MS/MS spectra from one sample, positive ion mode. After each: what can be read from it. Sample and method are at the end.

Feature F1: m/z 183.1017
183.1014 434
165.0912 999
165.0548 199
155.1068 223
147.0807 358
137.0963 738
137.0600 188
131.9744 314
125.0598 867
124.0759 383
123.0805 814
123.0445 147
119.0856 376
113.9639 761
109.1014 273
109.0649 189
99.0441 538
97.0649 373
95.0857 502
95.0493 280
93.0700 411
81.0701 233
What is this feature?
Composition C10H15O3+; not identified further. Eluted at 1.6 min.
Fragment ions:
  81.0701 = C6H9+
  93.0700 = C7H9+
  95.0493 = C6H7O+
  95.0857 = C7H11+
  97.0649 = C6H9O+
  99.0441 = C5H7O2+
  109.0649 = C7H9O+
  109.1014 = C8H13+
  119.0856 = C9H11+
  123.0445 = C7H7O2+
  125.0598 = C7H9O2+
  137.0600 = C8H9O2+
  137.0963 = C9H13O+
  147.0807 = C10H11O+
  155.1068 = C9H15O2+
  165.0912 = C10H13O2+
  183.1014 = precursor

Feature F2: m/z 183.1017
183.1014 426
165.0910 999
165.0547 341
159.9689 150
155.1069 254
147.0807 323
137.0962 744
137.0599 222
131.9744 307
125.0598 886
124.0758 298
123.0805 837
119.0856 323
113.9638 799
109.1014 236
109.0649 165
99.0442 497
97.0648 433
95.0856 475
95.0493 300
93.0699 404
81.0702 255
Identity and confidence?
Composition C10H15O3+; not identified further. Eluted at 1.7 min.
Fragment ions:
  81.0702 = C6H9+
  93.0699 = C7H9+
  95.0493 = C6H7O+
  95.0856 = C7H11+
  97.0648 = C6H9O+
  99.0442 = C5H7O2+
  109.0649 = C7H9O+
  109.1014 = C8H13+
  119.0856 = C9H11+
  125.0598 = C7H9O2+
  137.0599 = C8H9O2+
  137.0962 = C9H13O+
  147.0807 = C10H11O+
  155.1069 = C9H15O2+
  165.0910 = C10H13O2+
  183.1014 = precursor

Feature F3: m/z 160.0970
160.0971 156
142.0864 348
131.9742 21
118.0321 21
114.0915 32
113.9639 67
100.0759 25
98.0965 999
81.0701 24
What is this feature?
Ion C7H14NO3+, likely [M+H]+ of C7H13NO3; structure open. Eluted at 1.7 min.
Ranked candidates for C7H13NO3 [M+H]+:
  7-amino-3-oxoheptanoic acid, NCCCCC(=O)CC(=O)O, p=0.10
  not listed, p=0.90
Fragment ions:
  98.0965 = C6H12N+
  142.0864 = C7H12NO2+
  160.0971 = precursor

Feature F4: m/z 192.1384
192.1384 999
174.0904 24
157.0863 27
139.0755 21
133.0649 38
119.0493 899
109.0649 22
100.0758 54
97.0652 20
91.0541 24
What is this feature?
Composition C12H18NO+; not identified further. Eluted at 1.8 min.
Fragment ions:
  100.0758 = C5H10NO+
  119.0493 = C8H7O+
  133.0649 = C9H9O+
  192.1384 = precursor

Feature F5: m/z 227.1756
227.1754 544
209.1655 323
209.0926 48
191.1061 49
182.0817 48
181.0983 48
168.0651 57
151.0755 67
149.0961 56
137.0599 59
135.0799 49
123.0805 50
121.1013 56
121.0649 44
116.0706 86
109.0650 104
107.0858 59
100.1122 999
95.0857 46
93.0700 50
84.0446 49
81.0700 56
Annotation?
Tentative composition C12H23N2O2+. Eluted at 1.8 min.
Fragment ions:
  81.0700 = C6H9+
  84.0446 = C4H6NO+
  93.0700 = C7H9+
  95.0857 = C7H11+
  100.1122 = C6H14N+
  107.0858 = C8H11+
  109.0650 = C7H9O+
  116.0706 = C5H10NO2+
  121.0649 = C8H9O+
  135.0799 = C9H11O+
  149.0961 = C10H13O+
  209.1655 = C12H21N2O+
  227.1754 = precursor

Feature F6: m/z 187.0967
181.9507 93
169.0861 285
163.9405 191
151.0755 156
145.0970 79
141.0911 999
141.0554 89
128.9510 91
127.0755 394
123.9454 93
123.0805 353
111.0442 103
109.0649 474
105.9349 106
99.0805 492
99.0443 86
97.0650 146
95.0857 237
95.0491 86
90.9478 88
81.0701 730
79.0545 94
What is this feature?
Composition C9H15O4+; not identified further. Eluted at 1.8 min.
Fragment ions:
  79.0545 = C6H7+
  81.0701 = C6H9+
  95.0491 = C6H7O+
  95.0857 = C7H11+
  97.0650 = C6H9O+
  99.0443 = C5H7O2+
  99.0805 = C6H11O+
  109.0649 = C7H9O+
  111.0442 = C6H7O2+
  127.0755 = C7H11O2+
  141.0554 = C7H9O3+
  141.0911 = C8H13O2+
  151.0755 = C9H11O2+
  169.0861 = C9H13O3+

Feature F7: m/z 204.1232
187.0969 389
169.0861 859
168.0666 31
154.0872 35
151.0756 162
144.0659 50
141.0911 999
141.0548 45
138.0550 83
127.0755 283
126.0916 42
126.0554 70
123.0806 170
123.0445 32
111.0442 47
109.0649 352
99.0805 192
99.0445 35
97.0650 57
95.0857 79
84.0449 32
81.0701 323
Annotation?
Ion C9H18NO4+, likely [M+NH4]+ of C9H14O4; structure open. Eluted at 1.7 min.
Fragment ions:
  81.0701 = C6H9+
  95.0857 = C7H11+
  97.0650 = C6H9O+
  99.0805 = C6H11O+
  109.0649 = C7H9O+
  111.0442 = C6H7O2+
  127.0755 = C7H11O2+
  141.0548 = C7H9O3+
  141.0911 = C8H13O2+
  151.0756 = C9H11O2+
  169.0861 = C9H13O3+
  187.0969 = C9H15O4+

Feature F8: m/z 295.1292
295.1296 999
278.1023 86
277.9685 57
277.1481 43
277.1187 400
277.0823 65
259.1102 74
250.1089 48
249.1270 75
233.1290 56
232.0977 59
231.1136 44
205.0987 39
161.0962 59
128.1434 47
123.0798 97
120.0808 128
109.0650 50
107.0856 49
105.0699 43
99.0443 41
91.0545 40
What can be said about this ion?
Composition C14H19N2O5+; not identified further. Eluted at 1.7 min.
Fragment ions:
  91.0545 = C7H7+
  99.0443 = C5H7O2+
  105.0699 = C8H9+
  107.0856 = C8H11+
  109.0650 = C7H9O+
  120.0808 = C8H10N+
  161.0962 = C11H13O+
  231.1136 = C13H15N2O2+
  232.0977 = C13H14NO3+
  233.1290 = C13H17N2O2+
  277.1187 = C14H17N2O4+
  278.1023 = C14H16NO5+
  295.1296 = precursor

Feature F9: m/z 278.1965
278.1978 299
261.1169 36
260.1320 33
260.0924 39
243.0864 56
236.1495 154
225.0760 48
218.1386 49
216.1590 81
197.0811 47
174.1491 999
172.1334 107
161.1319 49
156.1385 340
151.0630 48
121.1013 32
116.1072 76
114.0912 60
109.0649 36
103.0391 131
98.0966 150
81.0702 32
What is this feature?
Composition C13H28NO5+; not identified further. Class: Carboxylic acids and derivatives. Eluted at 1.6 min.
Fragment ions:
  98.0966 = C6H12N+
  103.0391 = C4H7O3+
  114.0912 = C6H12NO+
  116.1072 = C6H14NO+
  156.1385 = C9H18NO+
  161.1319 = C12H17+
  172.1334 = C9H18NO2+
  174.1491 = C9H20NO2+
  216.1590 = C11H22NO3+
  218.1386 = C10H20NO4+
  236.1495 = C10H22NO5+
  278.1978 = precursor

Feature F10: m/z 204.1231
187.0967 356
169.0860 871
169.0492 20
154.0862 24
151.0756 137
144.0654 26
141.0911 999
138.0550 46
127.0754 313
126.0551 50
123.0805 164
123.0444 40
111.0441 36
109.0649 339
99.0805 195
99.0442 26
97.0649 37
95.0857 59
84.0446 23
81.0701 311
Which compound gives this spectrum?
Ion C9H18NO4+, likely [M+NH4]+ of C9H14O4; structure open. Eluted at 1.8 min.
Fragment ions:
  81.0701 = C6H9+
  95.0857 = C7H11+
  99.0805 = C6H11O+
  109.0649 = C7H9O+
  127.0754 = C7H11O2+
  141.0911 = C8H13O2+
  151.0756 = C9H11O2+
  169.0860 = C9H13O3+
  187.0967 = C9H15O4+

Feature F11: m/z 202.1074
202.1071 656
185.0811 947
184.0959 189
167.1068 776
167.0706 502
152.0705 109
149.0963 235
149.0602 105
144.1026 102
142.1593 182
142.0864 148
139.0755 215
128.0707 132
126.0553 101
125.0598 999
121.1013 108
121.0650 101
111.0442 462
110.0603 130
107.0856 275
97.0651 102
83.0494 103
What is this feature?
Composition C9H16NO4+; not identified further. Eluted at 1.7 min.
Fragment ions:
  83.0494 = C5H7O+
  97.0651 = C6H9O+
  107.0856 = C8H11+
  111.0442 = C6H7O2+
  121.0650 = C8H9O+
  125.0598 = C7H9O2+
  139.0755 = C8H11O2+
  149.0602 = C9H9O2+
  152.0705 = C8H10NO2+
  167.0706 = C9H11O3+
  185.0811 = C9H13O4+
  202.1071 = precursor

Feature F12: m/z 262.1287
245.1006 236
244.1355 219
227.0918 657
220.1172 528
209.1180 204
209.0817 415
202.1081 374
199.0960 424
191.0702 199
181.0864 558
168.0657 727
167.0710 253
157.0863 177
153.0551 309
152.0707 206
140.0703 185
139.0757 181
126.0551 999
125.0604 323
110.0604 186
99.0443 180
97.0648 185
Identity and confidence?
Composition C11H20NO6+; not identified further. Eluted at 1.7 min.
Fragment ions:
  97.0648 = C6H9O+
  99.0443 = C5H7O2+
  125.0604 = C7H9O2+
  139.0757 = C8H11O2+
  152.0707 = C8H10NO2+
  153.0551 = C8H9O3+
  157.0863 = C8H13O3+
  167.0710 = C9H11O3+
  168.0657 = C8H10NO3+
  181.0864 = C10H13O3+
  191.0702 = C11H11O3+
  199.0960 = C10H15O4+
  202.1081 = C9H16NO4+
  209.0817 = C11H13O4+
  220.1172 = C9H18NO5+
  227.0918 = C11H15O5+

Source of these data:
Source given for the study: environmental samples
Acquired on: Q Exactive
Study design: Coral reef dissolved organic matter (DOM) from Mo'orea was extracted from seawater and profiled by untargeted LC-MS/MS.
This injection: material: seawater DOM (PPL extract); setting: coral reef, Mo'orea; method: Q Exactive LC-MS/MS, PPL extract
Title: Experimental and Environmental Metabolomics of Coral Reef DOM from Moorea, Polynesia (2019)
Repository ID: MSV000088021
